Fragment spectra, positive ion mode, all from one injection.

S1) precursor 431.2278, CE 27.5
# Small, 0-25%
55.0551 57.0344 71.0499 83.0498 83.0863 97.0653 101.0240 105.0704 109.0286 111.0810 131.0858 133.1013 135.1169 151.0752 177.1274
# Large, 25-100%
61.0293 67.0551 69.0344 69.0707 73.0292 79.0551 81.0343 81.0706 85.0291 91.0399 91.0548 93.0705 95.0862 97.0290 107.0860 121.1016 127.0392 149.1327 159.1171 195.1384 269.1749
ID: Ion formula C21H35O9+; adduct and structure open.
Peaks: 55.0551 C4H7+; 57.0344 C3H5O+; 61.0293 C2H5O2+; 67.0551 C5H7+; 69.0344 C4H5O+; 69.0707 C5H9+; 71.0499 C4H7O+; 73.0292 C3H5O2+; 79.0551 C6H7+; 81.0343 C5H5O+; 81.0706 C6H9+; 83.0498 C5H7O+; 83.0863 C6H11+; 85.0291 C4H5O2+; 91.0399 C3H7O3+; 91.0548 C7H7+; 93.0705 C7H9+; 95.0862 C7H11+; 97.0290 C5H5O2+; 97.0653 C6H9O+; 101.0240 C4H5O3+; 105.0704 C8H9+; 107.0860 C8H11+; 109.0286 C6H5O2+; 111.0810 C7H11O+; 121.1016 C9H13+; 127.0392 C6H7O3+; 131.0858 C10H11+; 133.1013 C10H13+; 135.1169 C10H15+; 149.1327 C11H17+; 151.0752 C9H11O2+; 159.1171 C12H15+; 177.1274 C12H17O+; 195.1384 C12H19O2+; 269.1749 C15H25O4+

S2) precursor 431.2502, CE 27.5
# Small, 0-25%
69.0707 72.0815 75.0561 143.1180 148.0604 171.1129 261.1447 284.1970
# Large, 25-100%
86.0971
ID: Likely formula C19H34N4O7 ([M+H]+, ion C19H35N4O7+).
Peaks: 69.0707 C5H9+; 72.0815 C4H10N+; 86.0971 C5H12N+; 143.1180 C7H15N2O+; 148.0604 C5H10NO4+; 171.1129 C8H15N2O2+; 261.1447 C11H21N2O5+
Candidates for C19H34N4O7 [M+H]+, with the chance of each: CCC(C)C(NC(=O)CN)C(=O)NC(C(=O)NC(CCC(=O)O)C(=O)O)C(C)CC (in silico): 8%; CCC(C)C(NC(=O)CN)C(=O)NC(CC(C)C)C(=O)NC(CCC(=O)O)C(=O)O (in silico): 4%; CC(C)CC(N)C(=O)NCC(=O)NC(CC(C)C)C(=O)NC(CCC(=O)O)C(=O)O: 4%; other: 84%

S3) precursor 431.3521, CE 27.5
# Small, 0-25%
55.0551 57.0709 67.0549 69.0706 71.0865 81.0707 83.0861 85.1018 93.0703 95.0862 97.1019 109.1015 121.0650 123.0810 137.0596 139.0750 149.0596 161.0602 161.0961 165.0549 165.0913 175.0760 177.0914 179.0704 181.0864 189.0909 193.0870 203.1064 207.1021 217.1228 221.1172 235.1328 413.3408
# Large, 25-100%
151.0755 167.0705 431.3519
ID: Ion formula C28H47O3+; adduct and structure open.
Peaks: 55.0551 C4H7+; 57.0709 C4H9+; 67.0549 C5H7+; 69.0706 C5H9+; 71.0865 C5H11+; 81.0707 C6H9+; 83.0861 C6H11+; 85.1018 C6H13+; 93.0703 C7H9+; 95.0862 C7H11+; 97.1019 C7H13+; 109.1015 C8H13+; 121.0650 C8H9O+; 123.0810 C8H11O+; 137.0596 C8H9O2+; 139.0750 C8H11O2+; 149.0596 C9H9O2+; 151.0755 C9H11O2+; 161.0602 C10H9O2+; 161.0961 C11H13O+; 165.0549 C9H9O3+; 165.0913 C10H13O2+; 167.0705 C9H11O3+; 175.0760 C11H11O2+; 177.0914 C11H13O2+; 179.0704 C10H11O3+; 181.0864 C10H13O3+; 189.0909 C12H13O2+; 193.0870 C11H13O3+; 203.1064 C13H15O2+; 207.1021 C12H15O3+; 217.1228 C14H17O2+; 221.1172 C13H17O3+; 235.1328 C14H19O3+; 431.3519 C28H47O3+ (precursor)

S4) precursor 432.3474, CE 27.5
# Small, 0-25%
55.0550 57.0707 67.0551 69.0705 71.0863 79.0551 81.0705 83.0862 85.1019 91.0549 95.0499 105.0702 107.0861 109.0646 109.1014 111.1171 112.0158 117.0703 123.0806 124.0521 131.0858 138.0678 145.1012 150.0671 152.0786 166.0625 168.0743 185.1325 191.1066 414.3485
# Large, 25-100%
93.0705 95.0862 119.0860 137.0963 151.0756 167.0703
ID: Ion formula C27H46NO3+; adduct and structure open.
Peaks: 55.0550 C4H7+; 57.0707 C4H9+; 67.0551 C5H7+; 69.0705 C5H9+; 71.0863 C5H11+; 79.0551 C6H7+; 81.0705 C6H9+; 83.0862 C6H11+; 85.1019 C6H13+; 91.0549 C7H7+; 93.0705 C7H9+; 95.0499 C6H7O+; 95.0862 C7H11+; 105.0702 C8H9+; 107.0861 C8H11+; 109.0646 C7H9O+; 109.1014 C8H13+; 111.1171 C8H15+; 117.0703 C9H9+; 119.0860 C9H11+; 123.0806 C8H11O+; 131.0858 C10H11+; 137.0963 C9H13O+; 145.1012 C11H13+; 151.0756 C9H11O2+; 166.0625 C9H10O3+•; 167.0703 C9H11O3+; 185.1325 C14H17+; 191.1066 C12H15O2+

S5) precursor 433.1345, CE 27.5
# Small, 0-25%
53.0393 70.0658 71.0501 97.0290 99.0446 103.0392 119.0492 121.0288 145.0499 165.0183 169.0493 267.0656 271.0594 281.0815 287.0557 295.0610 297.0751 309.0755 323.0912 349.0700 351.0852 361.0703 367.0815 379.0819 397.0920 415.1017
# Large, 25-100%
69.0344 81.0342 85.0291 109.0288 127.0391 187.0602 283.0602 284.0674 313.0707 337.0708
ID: Likely formula C18H24O12 ([M+H]+, ion C18H25O12+).
Peaks: 53.0393 C4H5+; 69.0344 C4H5O+; 71.0501 C4H7O+; 81.0342 C5H5O+; 85.0291 C4H5O2+; 97.0290 C5H5O2+; 99.0446 C5H7O2+; 103.0392 C4H7O3+; 109.0288 C6H5O2+; 119.0492 C8H7O+; 121.0288 C7H5O2+; 127.0391 C6H7O3+; 145.0499 C6H9O4+; 165.0183 C8H5O4+; 169.0493 C8H9O4+; 187.0602 C8H11O5+; 267.0656 C16H11O4+; 281.0815 C17H13O4+; 283.0602 C16H11O5+; 287.0557 C15H11O6+; 313.0707 C17H13O6+

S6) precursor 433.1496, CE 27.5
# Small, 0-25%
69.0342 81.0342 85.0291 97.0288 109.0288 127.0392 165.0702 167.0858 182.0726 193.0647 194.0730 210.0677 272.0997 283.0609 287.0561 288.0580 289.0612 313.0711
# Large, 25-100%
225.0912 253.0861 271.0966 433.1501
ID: Likely formula C22H24O9 ([M+H]+, ion C22H25O9+).
Peaks: 69.0342 C4H5O+; 81.0342 C5H5O+; 85.0291 C4H5O2+; 97.0288 C5H5O2+; 109.0288 C6H5O2+; 127.0392 C6H7O3+; 165.0702 C13H9+; 167.0858 C13H11+; 193.0647 C14H9O+; 194.0730 C14H10O+•; 225.0912 C15H13O2+; 253.0861 C16H13O3+; 271.0966 C16H15O4+; 433.1501 C22H25O9+ (precursor)

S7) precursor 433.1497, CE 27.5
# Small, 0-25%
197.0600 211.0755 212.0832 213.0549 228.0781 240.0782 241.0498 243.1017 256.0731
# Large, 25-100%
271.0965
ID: Ion formula C22H25O9+; adduct and structure open.
Peaks: 197.0600 C13H9O2+; 211.0755 C14H11O2+; 212.0832 C14H12O2+•; 213.0549 C13H9O3+; 240.0782 C15H12O3+•; 241.0498 C14H9O4+; 243.1017 C15H15O3+; 256.0731 C15H12O4+•; 271.0965 C16H15O4+

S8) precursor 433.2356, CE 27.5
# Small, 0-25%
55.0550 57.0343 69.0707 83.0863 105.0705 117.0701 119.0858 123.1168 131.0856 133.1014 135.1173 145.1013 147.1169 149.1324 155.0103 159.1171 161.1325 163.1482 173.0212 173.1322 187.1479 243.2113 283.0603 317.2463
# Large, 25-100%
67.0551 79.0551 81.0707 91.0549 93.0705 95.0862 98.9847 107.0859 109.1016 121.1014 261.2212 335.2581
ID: Likely formula C21H37O7P ([M+H]+, ion C21H38O7P+). Class: Glycerophospholipids.
Peaks: 55.0550 C4H7+; 57.0343 C3H5O+; 67.0551 C5H7+; 69.0707 C5H9+; 79.0551 C6H7+; 81.0707 C6H9+; 83.0863 C6H11+; 91.0549 C7H7+; 93.0705 C7H9+; 95.0862 C7H11+; 98.9847 H4O4P+; 105.0705 C8H9+; 107.0859 C8H11+; 109.1016 C8H13+; 117.0701 C9H9+; 119.0858 C9H11+; 121.1014 C9H13+; 123.1168 C9H15+; 131.0856 C10H11+; 133.1014 C10H13+; 135.1173 C10H15+; 145.1013 C11H13+; 147.1169 C11H15+; 149.1324 C11H17+; 155.0103 C3H8O5P+; 159.1171 C12H15+; 161.1325 C12H17+; 163.1482 C12H19+; 173.0212 C3H10O6P+; 173.1322 C13H17+; 187.1479 C14H19+; 243.2113 C18H27+; 261.2212 C18H29O+; 335.2581 C21H35O3+ loss of H3PO4

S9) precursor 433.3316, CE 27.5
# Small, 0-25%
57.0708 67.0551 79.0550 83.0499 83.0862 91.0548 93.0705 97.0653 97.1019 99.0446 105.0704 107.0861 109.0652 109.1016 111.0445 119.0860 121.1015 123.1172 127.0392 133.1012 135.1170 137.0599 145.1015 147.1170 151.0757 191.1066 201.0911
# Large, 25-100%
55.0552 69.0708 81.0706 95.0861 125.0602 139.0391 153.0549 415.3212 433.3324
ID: Ion formula C27H45O4+; adduct and structure open.
Peaks: 55.0552 C4H7+; 57.0708 C4H9+; 67.0551 C5H7+; 69.0708 C5H9+; 79.0550 C6H7+; 81.0706 C6H9+; 83.0499 C5H7O+; 83.0862 C6H11+; 91.0548 C7H7+; 93.0705 C7H9+; 95.0861 C7H11+; 97.0653 C6H9O+; 97.1019 C7H13+; 99.0446 C5H7O2+; 105.0704 C8H9+; 107.0861 C8H11+; 109.0652 C7H9O+; 109.1016 C8H13+; 111.0445 C6H7O2+; 119.0860 C9H11+; 121.1015 C9H13+; 123.1172 C9H15+; 125.0602 C7H9O2+; 127.0392 C6H7O3+; 133.1012 C10H13+; 135.1170 C10H15+; 137.0599 C8H9O2+; 139.0391 C7H7O3+; 145.1015 C11H13+; 147.1170 C11H15+; 151.0757 C9H11O2+; 153.0549 C8H9O3+; 191.1066 C12H15O2+; 201.0911 C13H13O2+; 415.3212 C27H43O3+ loss of H2O; 433.3324 C27H45O4+ (precursor)

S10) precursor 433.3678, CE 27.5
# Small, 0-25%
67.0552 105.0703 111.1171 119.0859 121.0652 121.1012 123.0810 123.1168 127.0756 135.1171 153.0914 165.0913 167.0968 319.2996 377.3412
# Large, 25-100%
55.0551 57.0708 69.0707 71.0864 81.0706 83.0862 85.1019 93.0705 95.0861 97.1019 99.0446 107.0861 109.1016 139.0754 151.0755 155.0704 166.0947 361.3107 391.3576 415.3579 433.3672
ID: Ion formula C28H49O3+; adduct and structure open.
Peaks: 55.0551 C4H7+; 57.0708 C4H9+; 67.0552 C5H7+; 69.0707 C5H9+; 71.0864 C5H11+; 81.0706 C6H9+; 83.0862 C6H11+; 85.1019 C6H13+; 93.0705 C7H9+; 95.0861 C7H11+; 97.1019 C7H13+; 99.0446 C5H7O2+; 105.0703 C8H9+; 107.0861 C8H11+; 109.1016 C8H13+; 111.1171 C8H15+; 119.0859 C9H11+; 121.0652 C8H9O+; 121.1012 C9H13+; 123.0810 C8H11O+; 123.1168 C9H15+; 127.0756 C7H11O2+; 135.1171 C10H15+; 139.0754 C8H11O2+; 151.0755 C9H11O2+; 153.0914 C9H13O2+; 155.0704 C8H11O3+; 165.0913 C10H13O2+; 319.2996 C22H39O+; 361.3107 C24H41O2+ loss of C4H8O; 377.3412 C25H45O2+ loss of C3H4O; 391.3576 C26H47O2+ loss of C2H2O; 415.3579 C28H47O2+ loss of H2O; 433.3672 C28H49O3+ (precursor)

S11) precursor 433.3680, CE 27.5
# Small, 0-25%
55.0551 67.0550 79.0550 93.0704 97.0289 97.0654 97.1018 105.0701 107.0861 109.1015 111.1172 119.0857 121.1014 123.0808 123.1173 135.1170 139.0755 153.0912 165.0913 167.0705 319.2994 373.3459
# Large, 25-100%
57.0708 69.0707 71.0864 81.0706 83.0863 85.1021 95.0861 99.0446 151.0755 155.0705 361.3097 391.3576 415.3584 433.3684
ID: Ion formula C28H49O3+; adduct and structure open.
Peaks: 55.0551 C4H7+; 57.0708 C4H9+; 67.0550 C5H7+; 69.0707 C5H9+; 71.0864 C5H11+; 79.0550 C6H7+; 81.0706 C6H9+; 83.0863 C6H11+; 85.1021 C6H13+; 93.0704 C7H9+; 95.0861 C7H11+; 97.0289 C5H5O2+; 97.0654 C6H9O+; 97.1018 C7H13+; 99.0446 C5H7O2+; 105.0701 C8H9+; 107.0861 C8H11+; 109.1015 C8H13+; 111.1172 C8H15+; 119.0857 C9H11+; 121.1014 C9H13+; 123.0808 C8H11O+; 123.1173 C9H15+; 135.1170 C10H15+; 139.0755 C8H11O2+; 151.0755 C9H11O2+; 153.0912 C9H13O2+; 155.0705 C8H11O3+; 165.0913 C10H13O2+; 167.0705 C9H11O3+; 319.2994 C22H39O+; 391.3576 C26H47O2+ loss of C2H2O; 415.3584 C28H47O2+ loss of H2O; 433.3684 C28H49O3+ (precursor)

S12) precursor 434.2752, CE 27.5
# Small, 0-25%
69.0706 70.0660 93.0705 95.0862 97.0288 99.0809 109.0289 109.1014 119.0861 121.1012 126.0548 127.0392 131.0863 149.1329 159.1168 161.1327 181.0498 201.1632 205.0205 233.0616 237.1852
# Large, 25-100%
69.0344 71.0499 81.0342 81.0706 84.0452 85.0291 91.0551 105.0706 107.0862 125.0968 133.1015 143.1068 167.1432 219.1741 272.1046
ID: Ion formula C21H40NO8+; adduct and structure open.
Peaks: 69.0344 C4H5O+; 69.0706 C5H9+; 71.0499 C4H7O+; 81.0342 C5H5O+; 81.0706 C6H9+; 85.0291 C4H5O2+; 91.0551 C7H7+; 93.0705 C7H9+; 95.0862 C7H11+; 97.0288 C5H5O2+; 99.0809 C6H11O+; 105.0706 C8H9+; 107.0862 C8H11+; 109.0289 C6H5O2+; 109.1014 C8H13+; 119.0861 C9H11+; 121.1012 C9H13+; 125.0968 C8H13O+; 127.0392 C6H7O3+; 131.0863 C10H11+; 133.1015 C10H13+; 143.1068 C8H15O2+; 149.1329 C11H17+; 159.1168 C12H15+; 161.1327 C12H17+; 167.1432 C11H19O+; 181.0498 C9H9O4+; 219.1741 C15H23O+; 237.1852 C15H25O2+

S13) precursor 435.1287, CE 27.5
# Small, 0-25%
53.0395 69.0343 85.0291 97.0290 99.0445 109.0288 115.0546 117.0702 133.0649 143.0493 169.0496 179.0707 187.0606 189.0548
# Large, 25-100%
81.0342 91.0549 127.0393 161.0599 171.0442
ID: Ion formula C21H23O10+; adduct and structure open.
Peaks: 81.0342 C5H5O+; 85.0291 C4H5O2+; 91.0549 C7H7+; 97.0290 C5H5O2+; 99.0445 C5H7O2+; 109.0288 C6H5O2+; 115.0546 C9H7+; 117.0702 C9H9+; 127.0393 C6H7O3+; 133.0649 C9H9O+; 143.0493 C10H7O+; 161.0599 C10H9O2+; 169.0496 C8H9O4+; 171.0442 C11H7O2+; 179.0707 C10H11O3+; 187.0606 C8H11O5+; 189.0548 C11H9O3+

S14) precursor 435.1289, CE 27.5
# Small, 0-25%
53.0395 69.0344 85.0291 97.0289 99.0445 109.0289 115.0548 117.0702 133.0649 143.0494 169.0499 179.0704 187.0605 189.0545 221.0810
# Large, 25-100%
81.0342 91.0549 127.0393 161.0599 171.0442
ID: Ion formula C21H23O10+; adduct and structure open.
Peaks: 81.0342 C5H5O+; 85.0291 C4H5O2+; 91.0549 C7H7+; 97.0289 C5H5O2+; 99.0445 C5H7O2+; 109.0289 C6H5O2+; 115.0548 C9H7+; 117.0702 C9H9+; 127.0393 C6H7O3+; 133.0649 C9H9O+; 143.0494 C10H7O+; 161.0599 C10H9O2+; 169.0499 C8H9O4+; 171.0442 C11H7O2+; 179.0704 C10H11O3+; 187.0605 C8H11O5+; 189.0545 C11H9O3+; 221.0810 C12H13O4+

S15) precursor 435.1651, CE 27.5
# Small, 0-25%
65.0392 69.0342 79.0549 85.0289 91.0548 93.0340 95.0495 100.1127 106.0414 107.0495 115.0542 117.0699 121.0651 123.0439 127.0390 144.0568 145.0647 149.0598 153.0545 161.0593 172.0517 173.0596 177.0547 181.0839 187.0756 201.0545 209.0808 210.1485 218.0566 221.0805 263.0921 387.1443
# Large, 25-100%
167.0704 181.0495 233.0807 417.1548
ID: Likely formula C22H26O9 ([M+H]+, ion C22H27O9+). Class: Furanoid lignans.
Peaks: 65.0392 C5H5+; 69.0342 C4H5O+; 79.0549 C6H7+; 85.0289 C4H5O2+; 91.0548 C7H7+; 93.0340 C6H5O+; 95.0495 C6H7O+; 107.0495 C7H7O+; 115.0542 C9H7+; 117.0699 C9H9+; 121.0651 C8H9O+; 123.0439 C7H7O2+; 127.0390 C6H7O3+; 145.0647 C10H9O+; 149.0598 C9H9O2+; 153.0545 C8H9O3+; 161.0593 C10H9O2+; 167.0704 C9H11O3+; 173.0596 C11H9O2+; 177.0547 C10H9O3+; 181.0495 C9H9O4+; 187.0756 C12H11O2+; 201.0545 C12H9O3+; 209.0808 C11H13O4+; 221.0805 C12H13O4+; 233.0807 C13H13O4+; 263.0921 C14H15O5+; 387.1443 C21H23O7+ loss of CH4O2; 417.1548 C22H25O8+ loss of H2O
Candidates for C22H26O9 [M+H]+, with the chance of each: Ciwujiatone, COc1cc(C(=O)C2COC(c3cc(OC)c(O)c(OC)c3)C2CO)cc(OC)c1O: 45%; other: 55%

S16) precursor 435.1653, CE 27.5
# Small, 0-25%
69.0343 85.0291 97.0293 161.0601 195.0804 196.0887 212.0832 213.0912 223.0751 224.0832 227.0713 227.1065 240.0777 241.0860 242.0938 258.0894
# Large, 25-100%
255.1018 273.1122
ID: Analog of Torachrysone 8-O-Glucoside (COc1cc(OC2OC(CO)C(O)C(O)C2O)c2c(O)c(C(C)=O)c(C)cc2c1); mass difference +26.0157, +C2H2. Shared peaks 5, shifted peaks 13. That gives C22H26O9 ([M+H]+). The scaffold is a hypothesis. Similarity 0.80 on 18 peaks.
Peaks: 69.0343 C4H5O+; 85.0291 C4H5O2+; 97.0293 C5H5O2+; 195.0804 C14H11O+; 213.0912 C14H13O2+; 223.0751 C15H11O2+; 227.1065 C15H15O2+; 241.0860 C15H13O3+; 255.1018 C16H15O3+; 273.1122 C16H17O4+

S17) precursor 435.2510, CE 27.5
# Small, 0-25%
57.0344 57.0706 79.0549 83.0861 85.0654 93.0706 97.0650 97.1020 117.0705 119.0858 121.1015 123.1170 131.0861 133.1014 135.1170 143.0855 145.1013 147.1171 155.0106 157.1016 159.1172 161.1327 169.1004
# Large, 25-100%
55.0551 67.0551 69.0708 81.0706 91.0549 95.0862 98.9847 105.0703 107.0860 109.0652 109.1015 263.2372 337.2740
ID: Likely formula C21H39O7P ([M+H]+, ion C21H40O7P+). Class: Glycerophospholipids.
Peaks: 55.0551 C4H7+; 57.0344 C3H5O+; 57.0706 C4H9+; 67.0551 C5H7+; 69.0708 C5H9+; 79.0549 C6H7+; 81.0706 C6H9+; 83.0861 C6H11+; 85.0654 C5H9O+; 91.0549 C7H7+; 93.0706 C7H9+; 95.0862 C7H11+; 97.0650 C6H9O+; 97.1020 C7H13+; 98.9847 H4O4P+; 105.0703 C8H9+; 107.0860 C8H11+; 109.0652 C7H9O+; 109.1015 C8H13+; 117.0705 C9H9+; 119.0858 C9H11+; 121.1015 C9H13+; 123.1170 C9H15+; 131.0861 C10H11+; 133.1014 C10H13+; 135.1170 C10H15+; 143.0855 C11H11+; 145.1013 C11H13+; 147.1171 C11H15+; 155.0106 C3H8O5P+; 157.1016 C12H13+; 159.1172 C12H15+; 161.1327 C12H17+; 263.2372 C18H31O+; 337.2740 C21H37O3+ loss of H3PO4

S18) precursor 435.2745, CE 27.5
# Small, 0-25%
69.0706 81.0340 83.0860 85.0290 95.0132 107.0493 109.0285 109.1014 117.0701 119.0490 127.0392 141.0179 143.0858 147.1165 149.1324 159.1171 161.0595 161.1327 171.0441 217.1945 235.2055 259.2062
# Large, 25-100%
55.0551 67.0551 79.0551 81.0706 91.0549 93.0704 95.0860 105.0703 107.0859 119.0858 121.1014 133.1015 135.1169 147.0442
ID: Likely formula C25H38O6 ([M+H]+, ion C25H39O6+).
Peaks: 55.0551 C4H7+; 67.0551 C5H7+; 69.0706 C5H9+; 79.0551 C6H7+; 81.0340 C5H5O+; 81.0706 C6H9+; 83.0860 C6H11+; 85.0290 C4H5O2+; 91.0549 C7H7+; 93.0704 C7H9+; 95.0132 C5H3O2+; 95.0860 C7H11+; 105.0703 C8H9+; 107.0493 C7H7O+; 107.0859 C8H11+; 109.0285 C6H5O2+; 109.1014 C8H13+; 117.0701 C9H9+; 119.0490 C8H7O+; 119.0858 C9H11+; 121.1014 C9H13+; 127.0392 C6H7O3+; 133.1015 C10H13+; 135.1169 C10H15+; 141.0179 C6H5O4+; 143.0858 C11H11+; 147.0442 C9H7O2+; 147.1165 C11H15+; 149.1324 C11H17+; 159.1171 C12H15+; 161.0595 C10H9O2+; 161.1327 C12H17+; 171.0441 C11H7O2+; 235.2055 C16H27O+; 259.2062 C18H27O+

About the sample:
Study organism: Arundina graminifolia
Instrument: Q Exactive
Project: Reference metabolome of Arundina graminifolia, several tissues, redundant spectra removed
